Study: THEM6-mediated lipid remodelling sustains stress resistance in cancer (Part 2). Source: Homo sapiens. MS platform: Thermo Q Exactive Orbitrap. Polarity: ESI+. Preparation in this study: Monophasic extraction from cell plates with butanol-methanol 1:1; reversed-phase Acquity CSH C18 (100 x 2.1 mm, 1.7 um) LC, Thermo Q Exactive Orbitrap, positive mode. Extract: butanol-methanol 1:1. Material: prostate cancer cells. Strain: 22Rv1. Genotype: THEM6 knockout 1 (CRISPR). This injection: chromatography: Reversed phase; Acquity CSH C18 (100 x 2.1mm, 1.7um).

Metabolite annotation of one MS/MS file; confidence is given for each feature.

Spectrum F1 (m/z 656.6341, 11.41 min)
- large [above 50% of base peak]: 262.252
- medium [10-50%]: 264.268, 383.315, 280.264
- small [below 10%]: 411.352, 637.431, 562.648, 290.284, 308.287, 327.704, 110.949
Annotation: Cer 44:3;O2, C44H83NO3, [M+H-H2O]+; ceramide by its class-specific fragments. Only the total of carbons and double bonds is known.

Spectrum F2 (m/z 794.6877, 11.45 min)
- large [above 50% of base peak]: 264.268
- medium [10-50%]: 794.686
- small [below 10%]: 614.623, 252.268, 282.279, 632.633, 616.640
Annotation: Likely formula C48H93NO8 ([M+H-H2O]+, ion C48H92NO7+). Class: Sphingolipids.

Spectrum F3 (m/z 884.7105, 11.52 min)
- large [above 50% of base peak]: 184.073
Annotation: Ion formula C51H99NO8P+; adduct and structure open. Class: Glycerophospholipids.

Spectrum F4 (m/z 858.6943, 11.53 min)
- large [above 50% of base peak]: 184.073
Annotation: [M+H]+ of PC 41:1, C49H96NO8P (rule-based lipid annotation).

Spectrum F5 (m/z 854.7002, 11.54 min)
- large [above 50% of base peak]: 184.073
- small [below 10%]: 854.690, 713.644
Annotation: Level 3: PC O-42:3 | C50H96NO7P | [M+H]+. Only the total of carbons and double bonds is known.

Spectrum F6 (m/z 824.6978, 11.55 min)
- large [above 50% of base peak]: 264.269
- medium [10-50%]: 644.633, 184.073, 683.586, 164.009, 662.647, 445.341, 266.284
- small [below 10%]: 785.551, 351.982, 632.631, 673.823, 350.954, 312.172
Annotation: Fragments: 644.633 C43H82NO2+, 264.269 C18H34N+. [M+H]+ of HexCer 18:1;O2/25:1, C49H93NO8 (rule-based lipid annotation).

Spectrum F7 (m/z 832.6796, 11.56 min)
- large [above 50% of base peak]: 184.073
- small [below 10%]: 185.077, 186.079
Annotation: PC 39:0, C47H94NO8P, [M+H]+; phosphatidylcholine by its class-specific fragments.

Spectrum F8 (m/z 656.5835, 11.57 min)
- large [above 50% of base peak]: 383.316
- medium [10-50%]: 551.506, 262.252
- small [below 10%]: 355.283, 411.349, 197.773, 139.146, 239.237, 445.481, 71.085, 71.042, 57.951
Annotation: Fragments: 383.316 C23H43O4+, 355.283 C21H39O4+, 262.252 C18H32N+. Ion formula C39H78NO6+; adduct and structure open. Class: Glycerolipids.

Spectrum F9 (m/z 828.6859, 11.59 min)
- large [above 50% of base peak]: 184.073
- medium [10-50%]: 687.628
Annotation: Lipid: PC O-40:2 (C48H94NO7P, [M+H]+). Only the total of carbons and double bonds is known.

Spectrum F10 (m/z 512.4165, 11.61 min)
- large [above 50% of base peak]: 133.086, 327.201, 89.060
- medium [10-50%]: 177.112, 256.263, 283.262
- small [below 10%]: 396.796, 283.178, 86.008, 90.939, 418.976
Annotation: Fragment formulas: 327.201 C14H31O8+, 177.112 C8H17O4+, 133.086 C6H13O3+, 89.060 C4H9O2+. Likely formula C26H54O8 ([M+NH4]+, ion C26H58NO8+). Class: Organooxygen compounds.
Possible structures for C26H54O8 [M+NH4]+ (probability): Dodecylheptaglycol, CCCCCCCCCCCCOCCOCCOCCOCCOCCOCCOCCO: 0.30 | CCCCCCCCCCC(C)OCCOCCOCCOCCOCCOCCOCCO (in silico): 0.05 | something else: 0.65

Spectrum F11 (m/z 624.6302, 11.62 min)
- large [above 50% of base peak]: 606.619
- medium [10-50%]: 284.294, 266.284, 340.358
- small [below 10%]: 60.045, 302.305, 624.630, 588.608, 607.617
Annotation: Peaks explained: 606.619 C40H80NO2+, 284.294 C18H38NO+. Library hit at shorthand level: Cer 40:0;O2 | C40H81NO3 | [M+H]+. Belongs to ceramide.

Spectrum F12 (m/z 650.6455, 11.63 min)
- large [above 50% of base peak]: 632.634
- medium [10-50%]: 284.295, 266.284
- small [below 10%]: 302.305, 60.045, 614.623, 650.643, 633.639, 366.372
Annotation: Peaks explained: 632.634 C42H82NO2+, 284.295 C18H38NO+, 266.284 C18H36N+. Ion formula C42H84NO3+; adduct and structure open. Class: Sphingolipids.

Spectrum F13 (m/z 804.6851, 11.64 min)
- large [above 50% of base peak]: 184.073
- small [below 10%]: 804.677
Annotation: [M+H]+ of PC O-38:0, C46H94NO7P (rule-based lipid annotation).

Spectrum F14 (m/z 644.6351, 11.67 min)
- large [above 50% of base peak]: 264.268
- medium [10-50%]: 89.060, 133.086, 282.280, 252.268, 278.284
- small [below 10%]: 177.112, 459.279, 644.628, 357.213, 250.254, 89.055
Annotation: Cer 18:1;O2/25:1, C43H83NO3, [M+H-H2O]+; ceramide by its class-specific fragments.

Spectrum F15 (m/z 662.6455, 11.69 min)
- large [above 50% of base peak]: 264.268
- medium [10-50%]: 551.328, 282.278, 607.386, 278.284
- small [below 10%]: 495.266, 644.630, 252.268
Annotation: Fragments: 282.278 C18H36NO+, 278.284 C19H36N+, 264.268 C18H34N+, 252.268 C17H34N+. Cer 18:1;O2/25:1, C43H83NO3, [M+H]+; ceramide by its class-specific fragments.

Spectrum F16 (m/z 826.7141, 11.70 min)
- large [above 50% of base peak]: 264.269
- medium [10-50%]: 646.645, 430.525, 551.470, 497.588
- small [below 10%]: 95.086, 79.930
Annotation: Main product ions: 264.269 C18H34N+, 95.086 C7H11+. Level 3: HexCer 18:1;O2/25:0 | C49H95NO8 | [M+H]+.

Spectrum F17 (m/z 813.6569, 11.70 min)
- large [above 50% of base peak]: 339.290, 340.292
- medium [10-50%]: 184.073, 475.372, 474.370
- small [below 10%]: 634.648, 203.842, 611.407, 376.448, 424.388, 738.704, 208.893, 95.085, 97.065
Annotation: Ion formula C49H90NaO7+; adduct and structure open. This ion alone may not settle the call.

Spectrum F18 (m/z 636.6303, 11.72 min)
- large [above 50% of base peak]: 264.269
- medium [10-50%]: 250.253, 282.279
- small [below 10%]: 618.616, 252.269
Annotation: Cer 18:1;O2/23:0, C41H81NO3, [M+H]+; ceramide by its class-specific fragments.

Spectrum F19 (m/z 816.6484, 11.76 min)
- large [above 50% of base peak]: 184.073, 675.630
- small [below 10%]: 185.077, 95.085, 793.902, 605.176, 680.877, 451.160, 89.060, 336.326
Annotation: Fragment formulas: 675.630 C44H83O4+, 184.073 C5H15NO4P+, 95.085 C7H11+. Level 4: C46H91NO8P+.

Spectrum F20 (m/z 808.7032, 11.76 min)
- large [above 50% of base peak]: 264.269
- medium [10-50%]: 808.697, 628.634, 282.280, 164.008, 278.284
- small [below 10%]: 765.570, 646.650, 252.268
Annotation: Fragment formulas: 282.280 C18H36NO+, 278.284 C19H36N+, 264.269 C18H34N+. Likely formula C49H95NO8 ([M+H-H2O]+, ion C49H94NO7+).

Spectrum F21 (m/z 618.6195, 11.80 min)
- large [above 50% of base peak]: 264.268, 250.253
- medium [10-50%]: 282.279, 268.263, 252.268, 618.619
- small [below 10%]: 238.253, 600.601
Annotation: Cer 41:1;O2, C41H81NO3, [M+H-H2O]+; ceramide by its class-specific fragments.

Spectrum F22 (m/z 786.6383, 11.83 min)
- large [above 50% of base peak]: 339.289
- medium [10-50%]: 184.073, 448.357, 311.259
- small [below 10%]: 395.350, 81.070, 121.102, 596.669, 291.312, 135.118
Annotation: Likely formula C45H88NO7P ([M+H]+, ion C45H89NO7P+). Class: Glycerophospholipids.

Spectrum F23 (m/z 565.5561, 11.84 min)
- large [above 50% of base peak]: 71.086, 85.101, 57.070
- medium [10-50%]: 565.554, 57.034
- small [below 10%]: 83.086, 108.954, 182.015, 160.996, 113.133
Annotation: Ion formula C37H73O3+; adduct and structure open. This ion alone may not settle the call.

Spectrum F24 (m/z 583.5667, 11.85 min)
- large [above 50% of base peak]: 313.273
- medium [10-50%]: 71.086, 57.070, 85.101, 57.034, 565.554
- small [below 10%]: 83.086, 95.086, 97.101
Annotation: Ion formula C37H75O4+; adduct and structure open. Class: Glycerolipids.

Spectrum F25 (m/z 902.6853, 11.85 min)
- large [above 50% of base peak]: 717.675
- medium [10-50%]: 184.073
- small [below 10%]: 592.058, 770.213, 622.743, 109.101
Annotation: Main product ions: 717.675 C47H89O4+, 109.101 C8H13+. Fragments are those of a phosphatidylserine. Mass fits PS 44:1, C50H96NO10P, as [M+H]+.
